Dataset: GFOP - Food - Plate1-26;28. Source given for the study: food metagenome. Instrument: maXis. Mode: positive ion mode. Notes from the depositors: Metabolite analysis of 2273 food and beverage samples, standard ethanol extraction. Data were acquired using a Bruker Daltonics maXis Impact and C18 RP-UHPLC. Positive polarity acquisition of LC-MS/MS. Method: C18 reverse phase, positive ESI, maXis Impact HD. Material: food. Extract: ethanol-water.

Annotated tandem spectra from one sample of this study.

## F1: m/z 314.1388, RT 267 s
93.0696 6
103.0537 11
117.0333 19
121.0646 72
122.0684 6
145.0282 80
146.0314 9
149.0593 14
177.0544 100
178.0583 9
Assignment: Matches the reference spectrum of feruloyltyramine. Formula C18H19NO4, ion [M+H]+, structure COc1cc(C=CC(=O)NCCc2ccc(O)cc2)ccc1O.
Peaks: 93.0696 C7H9+; 103.0537 C8H7+; 117.0333 C8H5O+; 121.0646 C8H9O+ (piece *CCc1ccc(O)cc1); 145.0282 C9H5O2+; 149.0593 C9H9O2+ (piece *C=Cc1ccc(O)c(OC)c1); 177.0544 C10H9O3+ feruloyl acylium

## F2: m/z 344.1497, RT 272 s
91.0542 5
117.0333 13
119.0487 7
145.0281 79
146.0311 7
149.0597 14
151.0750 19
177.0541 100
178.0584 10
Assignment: C19H21NO5, seen as [M+H]+. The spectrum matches n-feruloyl-3-methoxytyramine, COc1cc(C=CC(O)=NCCc2ccc(O)c(OC)c2)ccc1O (MSI level 2). Belongs to Phenylpropanoids and polyketides > Cinnamic acids and derivatives.
Peaks: 117.0333 C8H5O+; 119.0487 C8H7O+; 145.0281 C9H5O2+; 149.0597 C9H9O2+; 151.0750 C9H11O2+; 177.0541 C10H9O3+

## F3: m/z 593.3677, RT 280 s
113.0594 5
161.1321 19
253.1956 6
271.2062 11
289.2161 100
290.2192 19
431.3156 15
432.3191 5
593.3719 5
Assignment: Ion formula C33H53O9+; adduct and structure open. Class: Steroids and steroid derivatives. (p = 0.98).
Peaks: 113.0594 C6H9O2+; 161.1321 C12H17+; 253.1956 C19H25+; 289.2161 C19H29O2+; 431.3156 C27H43O4+; 593.3719 C33H53O9+ (precursor)

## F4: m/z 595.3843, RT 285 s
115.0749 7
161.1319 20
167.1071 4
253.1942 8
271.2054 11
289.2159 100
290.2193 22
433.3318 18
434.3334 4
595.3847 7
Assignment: C33H55O9+; most likely C33H54O9 as [M+H]+. No structure assigned. Class: Steroids and steroid derivatives. (p = 0.93).
Peaks: 115.0749 C6H11O2+; 161.1319 C12H17+; 167.1071 C10H15O2+; 253.1942 C19H25+; 271.2054 C19H27O+; 289.2159 C19H29O2+; 433.3318 C27H45O4+; 595.3847 C33H55O9+ (precursor)

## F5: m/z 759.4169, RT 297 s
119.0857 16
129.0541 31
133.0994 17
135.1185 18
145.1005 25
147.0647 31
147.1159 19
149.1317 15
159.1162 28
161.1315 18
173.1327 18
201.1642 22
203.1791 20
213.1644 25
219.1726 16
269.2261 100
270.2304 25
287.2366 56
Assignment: C38H63O15+; most likely C38H62O15 as [M+H]+. No structure assigned. Class: Prenol lipids. (p = 0.82).
Peaks: 119.0857 C9H11+; 129.0541 C6H9O3+; 145.1005 C11H13+; 147.0647 C6H11O4+; 147.1159 C11H15+; 149.1317 C11H17+; 159.1162 C12H15+; 161.1315 C12H17+; 173.1327 C13H17+; 201.1642 C15H21+; 203.1791 C15H23+; 213.1644 C16H21+; 269.2261 C20H29+; 287.2366 C20H31O+

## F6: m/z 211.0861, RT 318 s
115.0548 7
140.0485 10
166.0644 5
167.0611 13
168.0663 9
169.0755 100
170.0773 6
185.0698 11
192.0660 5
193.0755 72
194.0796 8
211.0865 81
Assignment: Neutral formula C13H10N2O ([M+H]+); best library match 1-acetyl beta carboline, SMILES CC(=O)c1nccc2c1[nH]c1ccccc12. (Harmala alkaloids).
Peaks: 166.0644 C12H8N+ loss of CH3NO; 167.0611 C11H7N2+ loss of C2H4O; 169.0755 C11H9N2+ loss of C2H2O; 185.0698 C11H9N2O+ loss of C2H2; 193.0755 C13H9N2+ loss of H2O; 211.0865 C13H11N2O+ (precursor)

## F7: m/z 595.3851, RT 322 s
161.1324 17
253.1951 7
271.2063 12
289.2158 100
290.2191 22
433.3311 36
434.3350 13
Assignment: C33H55O9+; most likely C33H54O9 as [M+H]+. No structure assigned. Class: Steroids and steroid derivatives. (p = 0.93).
Peaks: 161.1324 C12H17+; 253.1951 C19H25+; 289.2158 C19H29O2+; 433.3311 C27H45O4+

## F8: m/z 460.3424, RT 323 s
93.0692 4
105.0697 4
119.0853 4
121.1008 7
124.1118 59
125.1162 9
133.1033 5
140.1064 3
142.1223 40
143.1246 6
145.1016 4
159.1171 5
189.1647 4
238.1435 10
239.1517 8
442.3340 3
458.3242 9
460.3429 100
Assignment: Tentative composition C28H46NO4+. (p = 0.53).
Peaks: 93.0692 C7H9+; 105.0697 C8H9+; 119.0853 C9H11+; 121.1008 C9H13+; 124.1118 C8H14N+; 140.1064 C8H14NO+; 142.1223 C8H16NO+; 145.1016 C11H13+; 159.1171 C12H15+; 238.1435 C13H20NO3+; 239.1517 C13H21NO3+•; 460.3429 C28H46NO4+ (precursor)

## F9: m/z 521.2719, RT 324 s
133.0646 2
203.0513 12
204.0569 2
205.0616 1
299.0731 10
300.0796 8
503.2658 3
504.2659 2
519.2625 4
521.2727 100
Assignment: C26H42NaO9+; most likely C26H42O9 as [M+Na]+. No structure assigned. (p = 0.94).
Peaks: 133.0646 C9H9O+; 203.0513 C6H12NaO6+; 299.0731 C11H16NaO8+; 521.2727 C26H42NaO9+ (precursor)

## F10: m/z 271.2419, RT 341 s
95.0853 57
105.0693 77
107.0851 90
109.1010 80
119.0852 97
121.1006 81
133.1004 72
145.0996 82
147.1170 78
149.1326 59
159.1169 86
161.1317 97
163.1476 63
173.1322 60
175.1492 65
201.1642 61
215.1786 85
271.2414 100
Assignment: Ion formula C20H31+; adduct and structure open. (p = 1.00).
Peaks: 95.0853 C7H11+; 105.0693 C8H9+; 107.0851 C8H11+; 109.1010 C8H13+; 119.0852 C9H11+; 121.1006 C9H13+; 133.1004 C10H13+; 147.1170 C11H15+; 149.1326 C11H17+; 159.1169 C12H15+; 161.1317 C12H17+; 163.1476 C12H19+; 173.1322 C13H17+ loss of C7H14; 201.1642 C15H21+ loss of C5H10; 215.1786 C16H23+ loss of C4H8; 271.2414 C20H31+ (precursor)

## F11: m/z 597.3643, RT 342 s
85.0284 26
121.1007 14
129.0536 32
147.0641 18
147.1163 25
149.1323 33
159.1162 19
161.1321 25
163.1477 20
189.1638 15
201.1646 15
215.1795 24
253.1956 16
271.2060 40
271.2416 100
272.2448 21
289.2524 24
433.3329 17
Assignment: Ion formula C32H53O10+; adduct and structure open. Class: Prenol lipids. (p = 1.00).
Peaks: 85.0284 C4H5O2+; 121.1007 C9H13+; 129.0536 C6H9O3+; 147.0641 C6H11O4+; 147.1163 C11H15+; 149.1323 C11H17+; 159.1162 C12H15+; 161.1321 C12H17+; 163.1477 C12H19+; 189.1638 C14H21+; 215.1795 C16H23+; 253.1956 C19H25+; 271.2060 C19H27O+; 271.2416 C20H31+; 289.2524 C20H33O+

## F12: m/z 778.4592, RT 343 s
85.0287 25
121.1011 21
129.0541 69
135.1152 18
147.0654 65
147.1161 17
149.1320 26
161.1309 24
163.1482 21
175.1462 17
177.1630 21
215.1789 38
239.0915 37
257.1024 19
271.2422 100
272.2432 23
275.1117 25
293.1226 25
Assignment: C38H68NO15+; most likely C38H64O15 as [M+NH4]+. No structure assigned. (p = 0.99).
Peaks: 85.0287 C4H5O2+; 121.1011 C9H13+; 129.0541 C6H9O3+; 147.0654 C6H11O4+; 147.1161 C11H15+; 149.1320 C11H17+; 163.1482 C12H19+; 177.1630 C13H21+; 215.1789 C16H23+; 239.0915 C12H15O5+; 257.1024 C12H17O6+; 271.2422 C20H31+; 275.1117 C12H19O7+; 293.1226 C12H21O8+

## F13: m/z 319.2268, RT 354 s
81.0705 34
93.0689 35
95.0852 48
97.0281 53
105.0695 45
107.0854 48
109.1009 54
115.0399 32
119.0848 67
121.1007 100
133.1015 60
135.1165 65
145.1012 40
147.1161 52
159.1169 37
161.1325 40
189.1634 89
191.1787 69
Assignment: Ion formula C20H31O3+; adduct and structure open. (p = 1.00).
Peaks: 81.0705 C6H9+; 93.0689 C7H9+; 95.0852 C7H11+; 97.0281 C5H5O2+; 105.0695 C8H9+; 107.0854 C8H11+; 109.1009 C8H13+; 119.0848 C9H11+; 121.1007 C9H13+; 133.1015 C10H13+; 135.1165 C10H15+; 145.1012 C11H13+; 147.1161 C11H15+; 159.1169 C12H15+; 161.1325 C12H17+; 189.1634 C14H21+; 191.1787 C14H23+

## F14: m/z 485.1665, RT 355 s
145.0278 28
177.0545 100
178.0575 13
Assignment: Ion formula C22H29O12+; adduct and structure open. (p = 0.99).
Peaks: 145.0278 C9H5O2+; 177.0545 C10H9O3+

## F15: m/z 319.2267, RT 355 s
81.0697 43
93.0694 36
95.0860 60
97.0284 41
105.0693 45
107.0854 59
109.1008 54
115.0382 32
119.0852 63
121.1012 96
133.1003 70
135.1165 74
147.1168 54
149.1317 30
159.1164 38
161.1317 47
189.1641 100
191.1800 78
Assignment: Ion formula C20H31O3+; adduct and structure open. (p = 1.00).
Peaks: 81.0697 C6H9+; 93.0694 C7H9+; 95.0860 C7H11+; 97.0284 C5H5O2+; 105.0693 C8H9+; 107.0854 C8H11+; 109.1008 C8H13+; 115.0382 C5H7O3+; 119.0852 C9H11+; 121.1012 C9H13+; 133.1003 C10H13+; 135.1165 C10H15+; 147.1168 C11H15+; 149.1317 C11H17+; 159.1164 C12H15+; 161.1317 C12H17+; 189.1641 C14H21+; 191.1800 C14H23+

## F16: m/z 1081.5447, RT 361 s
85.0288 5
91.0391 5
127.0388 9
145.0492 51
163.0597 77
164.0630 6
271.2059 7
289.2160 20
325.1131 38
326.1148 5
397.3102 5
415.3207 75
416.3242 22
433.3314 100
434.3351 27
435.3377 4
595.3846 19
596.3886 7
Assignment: Ion formula C51H85O24+; adduct and structure open. Class: Steroids and steroid derivatives. (p = 0.99).
Peaks: 85.0288 C4H5O2+; 91.0391 C3H7O3+; 127.0388 C6H7O3+; 145.0492 C6H9O4+; 163.0597 C6H11O5+; 271.2059 C19H27O+; 289.2160 C19H29O2+; 325.1131 C12H21O10+; 397.3102 C27H41O2+; 415.3207 C27H43O3+; 433.3314 C27H45O4+; 595.3846 C33H55O9+

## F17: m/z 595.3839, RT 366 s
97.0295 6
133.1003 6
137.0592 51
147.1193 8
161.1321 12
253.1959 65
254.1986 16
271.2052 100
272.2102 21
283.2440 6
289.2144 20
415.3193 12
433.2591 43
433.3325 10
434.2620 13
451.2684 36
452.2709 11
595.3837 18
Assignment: C33H55O9+; most likely C33H54O9 as [M+H]+. No structure assigned. Class: Steroids and steroid derivatives. (p = 0.94).
Peaks: 133.1003 C10H13+; 137.0592 C8H9O2+; 161.1321 C12H17+; 271.2052 C19H27O+; 415.3193 C27H43O3+; 433.2591 C25H37O6+; 451.2684 C25H39O7+; 595.3837 C33H55O9+ (precursor)

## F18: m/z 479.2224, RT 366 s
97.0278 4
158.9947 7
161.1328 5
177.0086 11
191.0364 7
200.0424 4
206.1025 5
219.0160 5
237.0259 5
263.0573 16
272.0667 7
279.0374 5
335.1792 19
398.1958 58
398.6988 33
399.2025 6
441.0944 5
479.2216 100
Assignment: Not annotated.

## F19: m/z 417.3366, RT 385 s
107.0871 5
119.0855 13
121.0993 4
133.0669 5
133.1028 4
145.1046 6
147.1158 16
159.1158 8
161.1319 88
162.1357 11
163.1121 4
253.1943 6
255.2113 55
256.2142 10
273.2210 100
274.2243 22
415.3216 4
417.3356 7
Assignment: Tigogenin, CC1CCC2(OC1)OC1CC3C4CCC5CC(O)CCC5(C)C4CCC3(C)C1C2C or a close isomer (C27H44O3, [M+H]+). Class: Prenol lipids. (p = 0.91).
Peaks: 119.0855 C9H11+; 147.1158 C11H15+; 159.1158 C12H15+; 161.1319 C12H17+; 163.1121 C11H15O+; 273.2210 C19H29O+; 417.3356 C27H45O3+ (precursor)
Candidates for C27H44O3 [M+H]+, with the chance of each: Tigogenin, CC1CCC2(OC1)OC1CC3C4CCC5CC(O)CCC5(C)C4CCC3(C)C1C2C: 46%; CC1CCC2(OC1)OC1CC3C4CCC5CCC(O)CC5(C)C4CCC3(C)C1C2C: 9%; CC1=C(CCC(C)CO)OC2CC3C4CCC5CC(O)CCC5(C)C4CCC3(C)C12: 3%; other: 42%

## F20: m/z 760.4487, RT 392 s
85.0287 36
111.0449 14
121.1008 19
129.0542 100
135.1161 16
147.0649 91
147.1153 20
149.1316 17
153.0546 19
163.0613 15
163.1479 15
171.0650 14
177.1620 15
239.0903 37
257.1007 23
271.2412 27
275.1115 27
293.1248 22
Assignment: Ion formula C38H66NO14+; adduct and structure open. (p = 0.99).
Peaks: 85.0287 C4H5O2+; 121.1008 C9H13+; 129.0542 C6H9O3+; 135.1161 C10H15+; 147.0649 C6H11O4+; 149.1316 C11H17+; 153.0546 C8H9O3+; 163.1479 C12H19+; 171.0650 C8H11O4+; 239.0903 C12H15O5+; 257.1007 C12H17O6+; 271.2412 C20H31+; 275.1115 C12H19O7+; 293.1248 C15H19NO5+•

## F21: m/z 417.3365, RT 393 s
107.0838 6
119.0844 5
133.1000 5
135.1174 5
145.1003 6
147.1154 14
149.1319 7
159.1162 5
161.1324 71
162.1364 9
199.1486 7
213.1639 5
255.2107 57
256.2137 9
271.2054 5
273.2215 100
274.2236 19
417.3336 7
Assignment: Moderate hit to Tigogenin, CC1CCC2(OC1)OC1CC3C4CCC5CC(O)CCC5(C)C4CCC3(C)C1C2C; C27H44O3 as [M+H]+. The formula is firmer than the structure. Compound class: Lipids and lipid-like molecules / Prenol lipids.
Peaks: 119.0844 C9H11+; 133.1000 C10H13+; 135.1174 C10H15+; 145.1003 C11H13+; 149.1319 C11H17+; 159.1162 C12H15+; 161.1324 C12H17+; 199.1486 C15H19+; 213.1639 C16H21+; 255.2107 C19H27+; 273.2215 C19H29O+; 417.3336 C27H45O3+ (precursor)

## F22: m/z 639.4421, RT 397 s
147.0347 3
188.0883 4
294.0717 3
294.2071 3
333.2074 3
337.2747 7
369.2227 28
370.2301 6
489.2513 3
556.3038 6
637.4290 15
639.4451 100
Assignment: No confident match or formula.

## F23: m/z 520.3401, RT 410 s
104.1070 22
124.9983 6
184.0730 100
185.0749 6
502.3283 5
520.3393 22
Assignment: Lipid: LPC 18:2 (C26H50NO7P, [M+H]+). Double-bond position and branching are not determined.
Peaks: 104.1070 C5H14NO+; 184.0730 C5H15NO4P+; 502.3283 C26H49NO6P+ loss of H2O; 520.3393 C26H51NO7P+ (precursor)

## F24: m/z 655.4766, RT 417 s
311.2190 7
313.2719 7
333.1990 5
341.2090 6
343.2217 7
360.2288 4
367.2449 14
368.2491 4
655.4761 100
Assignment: No confident match or formula.

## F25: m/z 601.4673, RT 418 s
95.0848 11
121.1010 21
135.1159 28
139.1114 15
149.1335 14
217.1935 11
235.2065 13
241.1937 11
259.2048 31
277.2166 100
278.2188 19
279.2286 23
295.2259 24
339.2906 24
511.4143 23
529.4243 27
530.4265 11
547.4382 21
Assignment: C34H65O8+; most likely C34H64O8 as [M+H]+. No structure assigned. (p = 0.90).
Peaks: 95.0848 C7H11+; 121.1010 C9H13+; 135.1159 C10H15+; 139.1114 C9H15O+; 241.1937 C18H25+; 259.2048 C18H27O+; 277.2166 C18H29O2+; 295.2259 C18H31O3+; 511.4143 C34H55O3+ loss of H10O5; 529.4243 C34H57O4+ loss of H8O4

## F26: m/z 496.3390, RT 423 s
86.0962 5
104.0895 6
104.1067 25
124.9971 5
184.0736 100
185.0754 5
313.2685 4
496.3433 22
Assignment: Lipid: LPC 16:0 (C24H50NO7P, [M+H]+).
Peaks: 86.0962 C5H12N+; 104.1067 C5H14NO+; 184.0736 C5H15NO4P+; 496.3433 C24H51NO7P+ (precursor)

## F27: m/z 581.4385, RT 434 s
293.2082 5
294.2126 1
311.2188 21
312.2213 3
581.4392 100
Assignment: C32H62NaO7+; most likely C32H62O7 as [M+Na]+. No structure assigned. (p = 0.94).
Peaks: 293.2082 C16H30NaO3+; 311.2188 C16H32NaO4+; 581.4392 C32H62NaO7+ (precursor)

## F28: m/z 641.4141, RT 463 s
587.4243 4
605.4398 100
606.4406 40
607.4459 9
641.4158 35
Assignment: Unassigned.

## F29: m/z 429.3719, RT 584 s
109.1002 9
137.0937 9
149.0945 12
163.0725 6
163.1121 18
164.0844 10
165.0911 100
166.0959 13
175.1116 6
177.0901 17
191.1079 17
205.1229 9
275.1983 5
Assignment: Ion formula C29H49O2+; adduct and structure open. Class: Prenol lipids. (p = 0.98).
Peaks: 109.1002 C8H13+; 163.1121 C11H15O+; 165.0911 C10H13O2+; 175.1116 C12H15O+; 177.0901 C11H13O2+
Candidates for C29H48O2 [M+H]+, with the chance of each: Cc1c(C)c2c(c(C)c1O)CCC(C)(C=CCC(C)CCCC(C)CCCC(C)C)O2: 26%; other: 74%

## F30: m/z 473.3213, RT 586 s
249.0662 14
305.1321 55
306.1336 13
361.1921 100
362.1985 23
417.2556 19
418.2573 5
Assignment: Unassigned.

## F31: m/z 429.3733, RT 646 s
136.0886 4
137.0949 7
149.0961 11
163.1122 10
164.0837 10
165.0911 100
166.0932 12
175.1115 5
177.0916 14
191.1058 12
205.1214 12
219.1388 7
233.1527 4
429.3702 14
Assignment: Ion formula C29H49O2+; adduct and structure open. Class: Prenol lipids. (p = 0.98).
Peaks: 137.0949 C9H13O+; 149.0961 C10H13O+; 163.1122 C11H15O+; 164.0837 C10H12O2+•; 165.0911 C10H13O2+; 175.1115 C12H15O+; 177.0916 C11H13O2+; 191.1058 C12H15O2+; 205.1214 C13H17O2+; 233.1527 C15H21O2+; 429.3702 C29H49O2+ (precursor)
Candidates for C29H48O2 [M+H]+, with the chance of each: Cc1c(C)c2c(c(C)c1O)CCC(C)(C=CCC(C)CCCC(C)CCCC(C)C)O2: 26%; other: 74%
